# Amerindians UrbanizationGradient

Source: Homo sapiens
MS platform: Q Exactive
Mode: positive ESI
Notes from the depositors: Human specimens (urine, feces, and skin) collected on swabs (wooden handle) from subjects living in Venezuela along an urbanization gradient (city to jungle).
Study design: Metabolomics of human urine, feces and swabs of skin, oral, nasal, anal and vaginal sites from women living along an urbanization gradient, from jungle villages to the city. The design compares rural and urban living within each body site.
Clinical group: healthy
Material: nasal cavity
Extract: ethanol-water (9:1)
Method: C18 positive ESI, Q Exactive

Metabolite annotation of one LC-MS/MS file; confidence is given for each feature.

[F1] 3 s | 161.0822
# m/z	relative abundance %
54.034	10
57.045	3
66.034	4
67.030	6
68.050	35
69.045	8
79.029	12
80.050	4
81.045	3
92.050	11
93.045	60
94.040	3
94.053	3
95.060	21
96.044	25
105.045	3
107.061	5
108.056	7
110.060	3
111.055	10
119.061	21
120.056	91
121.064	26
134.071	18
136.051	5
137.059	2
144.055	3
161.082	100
The ion is C8H9N4+.
Annotated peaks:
  m/z 54.034 C3H4N+ (loss of C5H5N3)
  m/z 66.034 C4H4N+ (loss of C4H5N3)
  m/z 67.030 C3H3N2+ (loss of C5H6N2)
  m/z 68.050 C4H6N+ (loss of C4H3N3)
  m/z 69.045 C3H5N2+ (loss of C5H4N2)
  m/z 79.029 C4H3N2+ (loss of C4H6N2)
  m/z 80.050 C5H6N+ (loss of C3H3N3)
  m/z 92.050 C6H6N+ (loss of C2H3N3)
  m/z 93.045 C5H5N2+ (loss of C3H4N2)
  m/z 95.060 C5H7N2+ (loss of C3H2N2)
  m/z 107.061 C6H7N2+ (loss of C2H2N2)
  m/z 108.056 C5H6N3+ (loss of C3H3N)
  m/z 119.061 C7H7N2+ (loss of CH2N2)
  m/z 120.056 C6H6N3+ (loss of C2H3N)
  m/z 121.064 C6H7N3+•
  m/z 134.071 C7H8N3+ (loss of HCN)
  m/z 161.082 C8H9N4+ precursor

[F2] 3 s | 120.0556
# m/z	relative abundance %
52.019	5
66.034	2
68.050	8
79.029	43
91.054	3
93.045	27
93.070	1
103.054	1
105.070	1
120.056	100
The ion is C6H6N3+.
Annotated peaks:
  m/z 52.019 C3H2N+ (loss of C3H4N2)
  m/z 66.034 C4H4N+ (loss of C2H2N2)
  m/z 79.029 C4H3N2+ (loss of C2H3N)
  m/z 93.045 C5H5N2+ (loss of HCN)
  m/z 120.056 C6H6N3+ precursor

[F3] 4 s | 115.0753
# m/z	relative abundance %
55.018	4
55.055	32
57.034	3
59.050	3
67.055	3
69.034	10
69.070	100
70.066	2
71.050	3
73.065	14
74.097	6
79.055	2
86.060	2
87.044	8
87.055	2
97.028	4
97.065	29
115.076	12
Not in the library, but it fragments like Mevalolactone (CC1(O)CCOC(=O)C1) offset by -15.9949 = -O. That gives C6H10O2 ([M+H]+). Most simply one oxygen fewer (a deoxy form), position undetermined. The scaffold is a hypothesis.
Annotated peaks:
  m/z 55.055 C4H7+ (loss of C2H4O2)
  m/z 59.050 C3H7O+ (loss of C3H4O)
  m/z 67.055 C5H7+ (loss of CH4O2)
  m/z 69.034 C4H5O+ (loss of C2H6O)
  m/z 69.070 C5H9+ (loss of CH2O2)
  m/z 71.050 C4H7O+ (loss of C2H4O)
  m/z 73.065 C4H9O+ (loss of C2H2O)
  m/z 79.055 C6H7+ (loss of 2 H2O)
  m/z 87.044 C4H7O2+ (loss of C2H4)
  m/z 97.065 C6H9O+ (loss of H2O)
  m/z 115.076 C6H11O2+ precursor

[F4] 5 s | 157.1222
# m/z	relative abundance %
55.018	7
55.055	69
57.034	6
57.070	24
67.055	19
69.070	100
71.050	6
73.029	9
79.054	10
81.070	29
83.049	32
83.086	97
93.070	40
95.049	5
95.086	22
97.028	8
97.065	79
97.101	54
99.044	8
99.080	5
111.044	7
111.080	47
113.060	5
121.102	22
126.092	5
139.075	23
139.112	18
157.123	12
Likely formula C9H16O2 ([M+H]+, ion C9H17O2+). Class: Lactones.
Annotated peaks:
  m/z 55.018 C3H3O+ (loss of C6H14O)
  m/z 55.055 C4H7+ (loss of C5H10O2)
  m/z 57.034 C3H5O+ (loss of C6H12O)
  m/z 57.070 C4H9+ (loss of C5H8O2)
  m/z 67.055 C5H7+ (loss of C4H10O2)
  m/z 69.070 C5H9+ (loss of C4H8O2)
  m/z 71.050 C4H7O+ (loss of C5H10O)
  m/z 73.029 C3H5O2+ (loss of C6H12)
  m/z 79.054 C6H7+ (loss of C3H10O2)
  m/z 81.070 C6H9+ (loss of C3H8O2)
  m/z 83.049 C5H7O+ (loss of C4H10O)
  m/z 83.086 C6H11+ (loss of C3H6O2)
  m/z 93.070 C7H9+ (loss of C2H8O2)
  m/z 95.049 C6H7O+ (loss of C3H10O)
  m/z 95.086 C7H11+ (loss of C2H6O2)
  m/z 97.065 C6H9O+ (loss of C3H8O)
  m/z 97.101 C7H13+ (loss of C2H4O2)
  m/z 99.044 C5H7O2+ (loss of C4H10)
  m/z 99.080 C6H11O+ (loss of C3H6O)
  m/z 111.080 C7H11O+ (loss of C2H6O)
  m/z 113.060 C6H9O2+ (loss of C3H8)
  m/z 139.112 C9H15O+ (loss of H2O)
  m/z 157.123 C9H17O2+ precursor
Structure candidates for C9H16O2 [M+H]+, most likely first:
  Hept-trans-2-en-1-yl acetate, CCCCC=CCOC(C)=O 0.07
  hex-2-en-1-yl propanoate, CCCC=CCOC(=O)CC 0.06
  Delta-nonalactone, CCCCC1CCCC(=O)O1 0.04
  Allyl hexanoate, C=CCOC(=O)CCCCC 0.03
  none of these 0.80

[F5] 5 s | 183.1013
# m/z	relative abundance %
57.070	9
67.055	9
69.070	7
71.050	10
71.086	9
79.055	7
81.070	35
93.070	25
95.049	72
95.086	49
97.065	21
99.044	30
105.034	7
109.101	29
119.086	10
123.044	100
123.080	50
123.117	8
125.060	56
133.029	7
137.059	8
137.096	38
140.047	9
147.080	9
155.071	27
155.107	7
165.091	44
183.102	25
The ion is C10H15O3+.
Annotated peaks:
  m/z 57.070 C4H9+ (loss of C6H6O3)
  m/z 67.055 C5H7+ (loss of C5H8O3)
  m/z 69.070 C5H9+ (loss of C5H6O3)
  m/z 71.050 C4H7O+ (loss of C6H8O2)
  m/z 71.086 C5H11+ (loss of C5H4O3)
  m/z 79.055 C6H7+ (loss of C4H8O3)
  m/z 81.070 C6H9+ (loss of C4H6O3)
  m/z 93.070 C7H9+ (loss of C3H6O3)
  m/z 95.049 C6H7O+ (loss of C4H8O2)
  m/z 95.086 C7H11+ (loss of C3H4O3)
  m/z 97.065 C6H9O+ (loss of C4H6O2)
  m/z 99.044 C5H7O2+ (loss of C5H8O)
  m/z 105.034 C7H5O+ (loss of C3H10O2)
  m/z 109.101 C8H13+ (loss of C2H2O3)
  m/z 119.086 C9H11+ (loss of CH2O2 + H2O)
  m/z 123.044 C7H7O2+ (loss of C3H8O)
  m/z 125.060 C7H9O2+ (loss of C3H6O)
  m/z 137.059 C8H9O2+ (loss of C2H6O)
  m/z 137.096 C9H13O+ (loss of CH2O2)
  m/z 147.080 C10H11O+ (loss of 2 H2O)
  m/z 155.071 C8H11O3+ (loss of C2H4)
  m/z 155.107 C9H15O2+ (loss of CO)
  m/z 165.091 C10H13O2+ (loss of H2O)
  m/z 183.102 C10H15O3+ precursor

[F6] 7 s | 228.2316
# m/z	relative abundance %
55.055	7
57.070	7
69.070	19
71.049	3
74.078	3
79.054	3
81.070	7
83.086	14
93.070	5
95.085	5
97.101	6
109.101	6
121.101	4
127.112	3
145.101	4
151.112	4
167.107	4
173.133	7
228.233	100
The ion is C14H30NO+.
Annotated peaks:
  m/z 55.055 C4H7+ (loss of C10H23NO)
  m/z 57.070 C4H9+ (loss of C10H21NO)
  m/z 69.070 C5H9+ (loss of C9H21NO)
  m/z 71.049 C4H7O+ (loss of C10H23N)
  m/z 79.054 C6H7+ (loss of C8H23NO)
  m/z 81.070 C6H9+ (loss of C8H21NO)
  m/z 83.086 C6H11+ (loss of C8H19NO)
  m/z 93.070 C7H9+ (loss of C7H21NO)
  m/z 95.085 C7H11+ (loss of C7H19NO)
  m/z 97.101 C7H13+ (loss of C7H17NO)
  m/z 109.101 C8H13+ (loss of C6H17NO)
  m/z 127.112 C8H15O+ (loss of C6H15N)
  m/z 228.233 C14H30NO+ precursor

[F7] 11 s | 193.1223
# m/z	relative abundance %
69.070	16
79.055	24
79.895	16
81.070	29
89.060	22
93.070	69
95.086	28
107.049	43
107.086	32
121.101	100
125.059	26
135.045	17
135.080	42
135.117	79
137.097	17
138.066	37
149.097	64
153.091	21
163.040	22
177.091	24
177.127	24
The ion is C12H17O2+.
Annotated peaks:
  m/z 69.070 C5H9+ (loss of C7H8O2)
  m/z 79.055 C6H7+ (loss of C6H10O2)
  m/z 81.070 C6H9+ (loss of C6H8O2)
  m/z 93.070 C7H9+ (loss of C5H8O2)
  m/z 95.086 C7H11+ (loss of C5H6O2)
  m/z 107.049 C7H7O+ (loss of C5H10O)
  m/z 107.086 C8H11+ (loss of C4H6O2)
  m/z 125.059 C7H9O2+ (loss of C5H8)
  m/z 135.045 C8H7O2+ (loss of C4H10)
  m/z 135.117 C10H15+ (loss of C2H2O2)
  m/z 137.097 C9H13O+ (loss of C3H4O)
  m/z 149.097 C10H13O+ (loss of C2H4O)
  m/z 153.091 C9H13O2+ (loss of C3H4)
  m/z 177.091 C11H13O2+ (loss of CH4)

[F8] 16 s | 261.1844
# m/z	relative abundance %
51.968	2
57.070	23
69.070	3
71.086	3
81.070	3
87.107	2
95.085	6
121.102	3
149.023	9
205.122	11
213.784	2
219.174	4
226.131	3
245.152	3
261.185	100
The ion is C17H25O2+.
Annotated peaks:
  m/z 57.070 C4H9+
  m/z 69.070 C5H9+ (loss of C12H16O2)
  m/z 71.086 C5H11+ (loss of C12H14O2)
  m/z 81.070 C6H9+ (loss of C11H16O2)
  m/z 95.085 C7H11+ (loss of C10H14O2)
  m/z 205.122 C13H17O2+ (loss of C4H8)
  m/z 219.174 C15H23O+ (loss of C2H2O)
  m/z 245.152 C16H21O2+ (loss of CH4)
  m/z 261.185 C17H25O2+ precursor
Structure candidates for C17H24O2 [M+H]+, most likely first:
  1-(3,5-ditert-butyl-4-hydroxyphenyl)prop-2-en-1-one, C=CC(=O)c1cc(C(C)(C)C)c(O)c(C(C)(C)C)c1 0.08
  6,8-ditert-butyl-3,4-dihydrochromen-2-one, CC(C)(C)c1cc2c(c(C(C)(C)C)c1)OC(=O)CC2 0.03
  CC(=O)c1cc(C(C)(C)C)c(C=O)c(C(C)(C)C)c1 (in silico) 0.03
  none of these 0.86
